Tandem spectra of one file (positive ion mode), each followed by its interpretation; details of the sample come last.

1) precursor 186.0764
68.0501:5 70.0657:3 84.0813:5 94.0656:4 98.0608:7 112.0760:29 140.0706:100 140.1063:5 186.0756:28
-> Likely formula C8H11NO4 ([M+H]+, ion C8H12NO4+). Confidence 0.87. RT 296 s.
Peak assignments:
  68.0501 C4H6N+
  84.0813 C5H10N+
  98.0608 C5H8NO+ (loss of C3H4O3)
  112.0760 C6H10NO+ (loss of C2H2O3)
  140.0706 C7H10NO2+ (loss of CH2O2)
  186.0756 precursor
Structure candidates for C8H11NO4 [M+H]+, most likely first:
  CC(=O)CN1C(=O)CCC1C(=O)O (in silico) (0.09)
  1-(2-oxopropanoyl)pyrrolidine-2-carboxylic acid, CC(=O)C(=O)N1CCCC1C(=O)O (0.05)
  something else (0.86)

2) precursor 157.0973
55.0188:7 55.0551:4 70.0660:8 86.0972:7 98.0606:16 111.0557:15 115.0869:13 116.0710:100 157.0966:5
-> Composition C7H13N2O2+; not identified further. Confidence 1.00. RT 303 s.
Peak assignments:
  55.0188 C3H3O+
  55.0551 C4H7+
  70.0660 C4H8N+ (loss of C3H5NO2)
  86.0972 C5H12N+ (loss of C2HNO2)
  98.0606 C5H8NO+ (loss of C2H5NO)
  111.0557 C5H7N2O+ (loss of C2H6O)
  115.0869 C5H11N2O+ (loss of C2H2O)
  116.0710 C5H10NO2+ (loss of C2H3N)
  157.0966 precursor

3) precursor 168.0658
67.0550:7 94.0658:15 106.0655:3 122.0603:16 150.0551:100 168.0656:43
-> Likely formula C8H9NO3 ([M+H]+, ion C8H10NO3+). Likely class: Pyridines and derivatives. Confidence 1.00. RT 326 s.
Peak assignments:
  67.0550 C5H7+
  94.0658 C6H8N+ (loss of C2H2O3)
  122.0603 C7H8NO+ (loss of CH2O2)
  150.0551 C8H8NO2+ (loss of H2O)
  168.0656 precursor
Structure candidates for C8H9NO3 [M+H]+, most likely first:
  Pyridoxal, Cc1ncc(CO)c(C=O)c1O (0.15)
  something else (0.85)

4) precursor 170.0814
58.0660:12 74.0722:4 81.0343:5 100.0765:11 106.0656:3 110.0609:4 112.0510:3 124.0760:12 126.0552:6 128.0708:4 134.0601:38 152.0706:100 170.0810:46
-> C8H11NO3, [M+H]+: pyridoxine or an isomer (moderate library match). Cc1ncc(CO)c(CO)c1O. Class: Pyridines and derivatives. RT 324 s.
Peak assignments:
  106.0656 C7H8N+ (loss of CH2O2 + H2O)
  124.0760 C7H10NO+ (loss of CH2O2)
  134.0601 C8H8NO+ (loss of 2 H2O)
  152.0706 C8H10NO2+ (loss of H2O)
  170.0810 precursor

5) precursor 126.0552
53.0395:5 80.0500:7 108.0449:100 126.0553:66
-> Likely formula C6H7NO2 ([M+H]+, ion C6H8NO2+). Likely class: Pyridines and derivatives. Confidence 0.96. RT 304 s.
Peak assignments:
  53.0395 C4H5+ (loss of C2H3NO2)
  80.0500 C5H6N+ (loss of CH2O2)
  108.0449 C6H6NO+ (loss of H2O)
  126.0553 precursor

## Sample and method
Organism or sample type: Homo sapiens
Instrument: Thermo Q Exactive HF hybrid Orbitrap
Preparation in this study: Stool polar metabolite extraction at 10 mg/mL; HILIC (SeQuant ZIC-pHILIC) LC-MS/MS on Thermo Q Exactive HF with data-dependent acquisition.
Sample metadata: material: feces; clinical group: not peanut allergic (tolerant); allergic infant: Tolerant 8 yrs; chromatography: HILIC; SeQuant ZIC-pHILIC (150 x 2.1 mm,5um)
Dataset: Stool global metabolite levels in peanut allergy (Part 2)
